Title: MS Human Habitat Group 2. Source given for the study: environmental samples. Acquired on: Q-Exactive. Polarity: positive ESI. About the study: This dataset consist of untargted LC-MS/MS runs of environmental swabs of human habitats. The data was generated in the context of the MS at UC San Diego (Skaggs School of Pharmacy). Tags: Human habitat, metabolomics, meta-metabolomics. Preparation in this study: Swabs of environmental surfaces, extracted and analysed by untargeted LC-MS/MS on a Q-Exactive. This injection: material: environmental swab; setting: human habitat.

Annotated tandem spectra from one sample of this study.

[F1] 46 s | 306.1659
strong (>30%): 86.0969 [C5H12N+] 102.0554 [C4H8NO2+] 129.0658 [C5H9N2O2+] 132.1019 [C6H14NO2+] 147.0763 [C5H11N2O3+] 175.0712 [C6H11N2O4+] 219.1338 [C9H19N2O4+ (loss of C3H5NO2)]
medium (5-30%): 84.0449 [C4H6NO+] 127.0391 [C6H7O3+] 148.0803 155.0338 [C7H7O4+] 157.0629 173.1284 [C8H17N2O2+] 176.0759 183.1135 [C9H15N2O2+] 201.1231 [C9H17N2O3+] 229.1180 [C10H17N2O4+ (loss of C2H7NO2)] 288.1552 [C12H22N3O5+ (loss of H2O)]
Call: Ion C12H24N3O6+, likely [M+H]+ of C12H23N3O6; structure open. Class: Polypeptides.
Structure candidates for C12H23N3O6 [M+H]+, most likely first: Ser-Ser-Leu, CC(C)CC(NC(=O)C(CO)NC(=O)C(N)CO)C(=O)O (49%) | Ser-Ser-Ile, CCC(C)C(NC(=O)C(CO)NC(=O)C(N)CO)C(=O)O (10%) | other (41%)

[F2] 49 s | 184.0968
strong (>30%): 98.0604 [C5H8NO+ (loss of C4H6O2)] 126.0914 [C7H12NO+ (loss of C2H2O2)] 166.0860 [C9H12NO2+ (loss of H2O)]
medium (5-30%): 87.0446 [C4H7O2+ (loss of C5H7NO)] 93.0703 [C7H9+ (loss of C2H5NO3)] 95.0496 [C6H7O+ (loss of C3H7NO2)] 97.0652 [C6H9O+ (loss of C3H5NO2)] 102.0917 [C5H12NO+ (loss of C4H2O2)] 109.0651 [C7H9O+ (loss of C2H5NO2)] 121.0649 [C8H9O+ (loss of CH5NO2)] 125.0598 [C7H9O2+ (loss of C2H5NO)] 125.1074 138.0912 [C8H12NO+ (loss of CH2O2)] 139.0754 [C8H11O2+ (loss of CH3NO)] 143.1178 149.0597 [C9H9O2+ (loss of H2O + NH3)] 167.0700 [C9H11O3+ (loss of NH3)] 184.0965 [C9H14NO3+ (precursor)]
Call: Ion formula C9H14NO3+; adduct and structure open.

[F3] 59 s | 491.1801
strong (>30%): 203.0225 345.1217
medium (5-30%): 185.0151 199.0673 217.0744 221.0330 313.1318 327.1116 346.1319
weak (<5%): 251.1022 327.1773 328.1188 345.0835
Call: Unassigned.

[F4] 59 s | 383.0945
strong (>30%): 383.0944 [C15H20NaO10+ (precursor)]
medium (5-30%): 185.0447 [C8H9O5+] 221.0423 [C9H10NaO5+] 223.0390 225.0368 [C8H10NaO6+] 252.0764
weak (<5%): 95.0501 [C6H7O+] 97.0297 125.0969 127.0403 139.0512 140.0700 143.1079 183.1020 [C10H15O3+] 184.0750 240.9805 242.9995 305.1604
Call: Ion C15H20NaO10+, likely [M+Na]+ of C15H20O10; structure open.
Structure candidates for C15H20O10 [M+Na]+, most likely first: Glucosyringic acid, COc1cc(C(=O)O)cc(OC)c1OC1OC(CO)C(O)C(O)C1O (6%) | Benzoic acid + 1O, 2MeO, O-Hex, COc1cc(C(=O)OC2OC(CO)C(O)C(O)C2O)cc(OC)c1O (6%) | other (88%)

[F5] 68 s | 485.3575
strong (>30%): 102.0917 [C5H12NO+] 184.1695 [C11H22NO+] 485.3579 [C26H49N2O6+ (precursor)]
medium (5-30%): 84.0820 123.1185 128.1084 185.1752 202.1102 259.0526 265.0698 277.0591 302.1950 385.2695 [C20H37N2O5+]
weak (<5%): 283.0319 372.1394
Call: Ion C26H49N2O6+, likely [M+H]+ of C26H48N2O6; structure open.
Structure candidates for C26H48N2O6 [M+H]+, most likely first: CC1(C)CC(OC(=O)CCC(=O)OC2CC(C)(C)N(CCO)C(C)(C)C2)CC(C)(C)N1CCO (49%) | CCON1C(C)(C)CC(OC(=O)CCC(=O)OC2CC(C)(C)N(OCC)C(C)(C)C2)CC1(C)C (5%) | other (46%)

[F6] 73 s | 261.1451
strong (>30%): 84.0449 [C4H6NO+] 86.0969 [C5H12N+] 132.1019 [C6H14NO2+]
medium (5-30%): 87.1003 130.0499 [C5H8NO3+] 133.1055 198.1124 [C10H16NO3+ (loss of CH5NO2)] 214.1436 244.1176 [C11H18NO5+ (loss of NH3)]
weak (<5%): 86.0605 [C4H8NO+] 87.0443 142.0496 [C6H8NO3+] 188.0704 202.1434 215.0587 245.1211
Call: Neutral formula C11H20N2O5 ([M+H]+); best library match gamma-Glutamylleucine, SMILES C(N)(CCC(=O)NC(CC(C)C)C(=O)O)C(=O)O. Stereochemistry is not determined. (Carboxylic acids and derivatives)

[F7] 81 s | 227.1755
strong (>30%): 100.1124 [C6H14N+] 227.1752 [C12H23N2O2+ (precursor)]
medium (5-30%): 101.1156 209.1647 [C12H21N2O+ (loss of H2O)]
weak (<5%): 83.0861 123.0806 210.1681
Call: Ion formula C12H23N2O2+; adduct and structure open.

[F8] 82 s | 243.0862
strong (>30%): 102.0917 140.0468 [C7H8O3+•] 155.0702 [C8H11O3+ (loss of C3H4O3)] 181.0495 [C9H9O4+ (loss of C2H6O2)]
medium (5-30%): 81.0704 [C6H9+] 95.0497 [C6H7O+] 109.0651 [C7H9O+] 123.0442 [C7H7O2+] 123.1170 137.0598 [C8H9O2+] 165.0546 [C9H9O3+ (loss of C2H6O3)] 179.0702 [C10H11O3+ (loss of CH2O2 + H2O)] 193.0496 [C10H9O4+ (loss of CH6O2)] 195.0652 [C10H11O4+ (loss of CH4O2)] 197.0808 [C10H13O4+ (loss of CH2O2)] 207.0651 [C11H11O4+ (loss of 2 H2O)] 225.0756 [C11H13O5+ (loss of H2O)] 243.0853 [C11H15O6+ (precursor)]
Call: Ion C11H15O6+, likely [M+H]+ of C11H14O6; structure open. Class: Organooxygen compounds.
Structure candidates for C11H14O6 [M+H]+, most likely first: 2,3-dihydroxy-1-(4-hydroxy-3,5-dimethoxyphenyl)propan-1-one, COc1cc(C(=O)C(O)CO)cc(OC)c1O (48%) | methyl 2-hydroxy-2-(4-hydroxy-3,5-dimethoxyphenyl)acetate, COC(=O)C(O)c1cc(OC)c(O)c(OC)c1 (4%) | other (48%)

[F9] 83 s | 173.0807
strong (>30%): 81.0705 [C6H9+ (loss of C2H4O4)] 109.0651 [C7H9O+ (loss of CH2O2 + H2O)] 111.0444 [C6H7O2+ (loss of C2H6O2)] 127.0754 [C7H11O2+ (loss of CH2O2)] 137.0597 [C8H9O2+ (loss of 2 H2O)] 155.0702 [C8H11O3+ (loss of H2O)] 156.1382 173.0808 [C8H13O4+ (precursor)]
medium (5-30%): 83.0505 85.0653 [C5H9O+ (loss of C3H4O3)] 93.0713 95.0860 [C7H11+ (loss of CH2O4)] 97.0652 [C6H9O+ (loss of C2H4O3)] 99.0445 [C5H7O2+ (loss of C3H6O2)] 101.0601 [C5H9O2+ (loss of C3H4O2)] 112.0760 129.0547 [C6H9O3+ (loss of C2H4O)] 155.1087
Call: Ion formula C8H13O4+; adduct and structure open.

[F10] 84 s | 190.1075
strong (>30%): 137.0597 [C8H9O2+ (loss of 2 H2O + NH3)] 155.0701 [C8H11O3+ (loss of H2O + NH3)] 167.9794 173.0808 [C8H13O4+ (loss of NH3)]
medium (5-30%): 81.0704 [C6H9+] 105.9632 109.0650 [C7H9O+ (loss of CH7NO3)] 111.0444 [C6H7O2+ (loss of C2H9NO2)] 116.9677 121.9663 123.9644 127.0755 [C7H11O2+ (loss of CH5NO2)] 138.0648 139.9839 149.0960 160.0527 162.0548 174.0869
Call: Ion C8H16NO4+, likely [M+NH4]+ of C8H12O4; structure open.

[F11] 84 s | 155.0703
strong (>30%): 81.0704 [C6H9+ (loss of C2H2O3)] 95.0495 [C6H7O+ (loss of C2H4O2)] 95.0860 97.0652 [C6H9O+ (loss of C2H2O2)] 99.0444 [C5H7O2+ (loss of C3H4O)] 109.0651 [C7H9O+ (loss of CH2O2)] 111.0443 [C6H7O2+ (loss of C2H4O)] 137.0597 [C8H9O2+ (loss of H2O)] 155.0702 [C8H11O3+ (precursor)]
medium (5-30%): 83.0497 [C5H7O+ (loss of C3H4O2)] 85.0289 [C4H5O2+ (loss of C4H6O)] 93.0703 [C7H9+ (loss of CH2O3)] 109.1014 110.0725 111.0807 [C7H11O+ (loss of CO2)] 113.9639 127.0754 [C7H11O2+ (loss of CO)] 139.0754
Call: Ion formula C8H11O3+; adduct and structure open.

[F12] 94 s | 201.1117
strong (>30%): 99.0444 [C5H7O2+] 155.1065 [C9H15O2+ (loss of CH2O2)] 165.0909 [C10H13O2+ (loss of 2 H2O)] 183.1014 [C10H15O3+ (loss of H2O)]
medium (5-30%): 81.0704 [C6H9+] 93.0703 [C7H9+] 95.0859 [C7H11+] 97.0652 [C6H9O+] 109.0663 119.0857 [C9H11+ (loss of CH6O4)] 123.0805 125.0598 [C7H9O2+ (loss of C3H8O2)] 127.0754 [C7H11O2+ (loss of C3H6O2)] 137.0597 [C8H9O2+ (loss of C2H8O2)] 137.0960 [C9H13O+ (loss of CH2O2 + H2O)] 141.0909 [C8H13O2+ (loss of C2H4O2)] 165.0545 184.1051
Call: Ion C10H17O4+, likely [M+H]+ of C10H16O4; structure open.
Structure candidates for C10H16O4 [M+H]+, most likely first: 6,9-dioxo-decanoic acid, CC(=O)CCC(=O)CCCCC(=O)O (31%) | other (69%)

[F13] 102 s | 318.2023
strong (>30%): 116.0708 [C5H10NO2+] 200.1028 [C8H14N3O3+]
medium (5-30%): 85.0402 [C3H5N2O+] 113.0711 [C5H9N2O+] 137.0708 [C7H9N2O+] 159.0763 [C6H11N2O3+] 182.0924 201.1063 261.1305 282.1810 [C14H24N3O3+ (loss of 2 H2O)] 300.1913 [C14H26N3O4+ (loss of H2O)] 318.2019 [C14H28N3O5+ (precursor)]
weak (<5%): 114.0551 115.0868 [C5H11N2O+] 117.0743 183.0764 203.1389 [C9H19N2O3+] 301.1956
Call: Tentative composition C14H28N3O5+.

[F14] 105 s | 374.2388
strong (>30%): 89.0602 [C4H9O2+] 101.0601 [C5H9O2+] 133.0860 [C6H13O3+] 145.0859 [C7H13O3+] 357.2112 [C15H33O9+ (loss of NH3)]
medium (5-30%): 86.0978 87.0446 [C4H7O2+] 123.0443 [C7H7O2+] 137.0613 139.0407 151.0985 163.0987 177.1121 [C8H17O4+] 185.0834 195.1259 [C11H17NO2+•] 207.1228 241.0023 358.2158
Call: Ion C15H36NO9+, likely [M+NH4]+ of C15H32O9; structure open. Class: Glycerolipids.
Structure candidates for C15H32O9 [M+NH4]+, most likely first: 1,3-bis[2-[2-(2-hydroxyethoxy)ethoxy]ethoxy]propan-2-ol, OCCOCCOCCOCC(O)COCCOCCOCCO (10%) | OCCOCCOCCOCCOCC(O)COCCOCCO (in silico) (5%) | other (85%)

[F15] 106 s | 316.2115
strong (>30%): 102.0917 [C5H12NO+] 316.2115 [C16H30NO5+ (precursor)]
medium (5-30%): 81.0704 [C6H9+] 103.0949 123.1169 [C9H15+]
weak (<5%): 84.0813 115.0391 [C5H7O3+] 128.1070
Call: Ion C16H30NO5+, likely [M+H]+ of C16H29NO5; structure open. Class: Fatty Acyls.
Structure candidates for C16H29NO5 [M+H]+, most likely first: COC(=O)CCC(=O)OCCN1C(C)(C)CC(O)CC1(C)C (11%) | CC1(C)CC(OC(=O)CCCC(=O)O)CC(C)(C)N1CCO (in silico) (3%) | COC(=O)CCC(=O)OC1CC(C)(C)N(CCO)C(C)(C)C1 (in silico) (3%) | other (83%)

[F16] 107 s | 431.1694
strong (>30%): 123.0442 [C7H7O2+] 151.0389 [C8H7O3+] 261.1118 [C15H17O4+] 279.1224 [C15H19O5+]
medium (5-30%): 124.0475 139.0390 [C7H7O3+] 147.0439 [C9H7O2+] 163.0388 [C9H7O3+] 165.0546 [C9H9O3+] 185.0806 [C9H13O4+] 233.1169 [C14H17O3+] 243.1013 [C15H15O3+] 262.1152 280.1257 285.0754 [C16H13O5+] 303.0860 [C16H15O6+] 395.1485 [C23H23O6+ (loss of 2 H2O)] 396.1521
Call: Ion formula C23H27O8+; adduct and structure open.

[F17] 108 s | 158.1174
strong (>30%): 95.0859 [C7H11+ (loss of CH5NO2)] 97.1016 [C7H13+ (loss of CH3NO2)] 140.1069 [C8H14NO+ (loss of H2O)] 158.1174 [C8H16NO2+ (precursor)]
medium (5-30%): 79.0548 [C6H7+ (loss of C2H9NO2)] 81.0704 [C6H9+ (loss of C2H7NO2)] 96.0893 97.0652 [C6H9O+ (loss of C2H7NO)] 112.1123 [C7H14N+ (loss of CH2O2)] 114.0916 [C6H12NO+ (loss of C2H4O)] 122.0966 [C8H12N+ (loss of 2 H2O)] 123.0805 125.0025 141.1103
weak (<5%): 98.1050 105.0702 [C8H9+ (loss of 2 H2O + NH3)] 113.9639 128.9508
Call: Ion formula C8H16NO2+; adduct and structure open.

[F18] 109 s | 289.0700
strong (>30%): 123.0441 [C7H7O2+] 139.0388 [C7H7O3+]
medium (5-30%): 147.0439 [C9H7O2+] 165.0545 [C9H9O3+] 201.1119 207.0650 [C11H11O4+ (loss of C4H2O2)]
weak (<5%): 151.0388 [C8H7O3+] 161.0595 [C10H9O2+] 163.0388 [C9H7O3+] 179.0701
Call: Ion formula C15H13O6+; adduct and structure open. Class: Flavonoids.

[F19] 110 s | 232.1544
strong (>30%): 95.0859 [C7H11+] 118.0500 [C4H8NO3+] 140.1069 [C8H14NO+ (loss of C3H8O3)] 168.1017 [C9H14NO2+ (loss of C2H8O2)] 175.0964 [C8H15O4+ (loss of C3H7N)] 186.1124 [C9H16NO3+ (loss of C2H6O)] 195.1157 214.1102 232.1577
medium (5-30%): 83.0861 [C6H11+] 97.1026 111.0807 [C7H11O+] 123.0807 157.0859 [C8H13O3+ (loss of C3H9NO)] 196.1162 197.1169 [C11H17O3+ (loss of H2O + NH3)] 213.1234 214.1433 [C11H20NO3+ (loss of H2O)]
Call: Tentative composition C11H22NO4+.

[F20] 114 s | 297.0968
strong (>30%): 149.0233 [C8H5O3+]
medium (5-30%): 150.0267 192.0780 194.0573 [C10H10O4+•] 197.0808 [C10H13O4+] 205.0494 [C11H9O4+ (loss of C3H8O3)] 209.0807 [C11H13O4+ (loss of C3H4O3)] 223.0601 [C11H11O5+ (loss of C3H6O2)] 223.0952 235.0961 [C13H15O4+ (loss of CH2O3)] 251.0911 [C13H15O5+ (loss of CH2O2)] 297.0963 [C14H17O7+ (precursor)]
weak (<5%): 75.0446 [C3H7O2+] 89.0602 208.0731 220.0731 236.0680 263.0909
Call: Ion formula C14H17O7+; adduct and structure open. Class: Benzene and substituted derivatives.
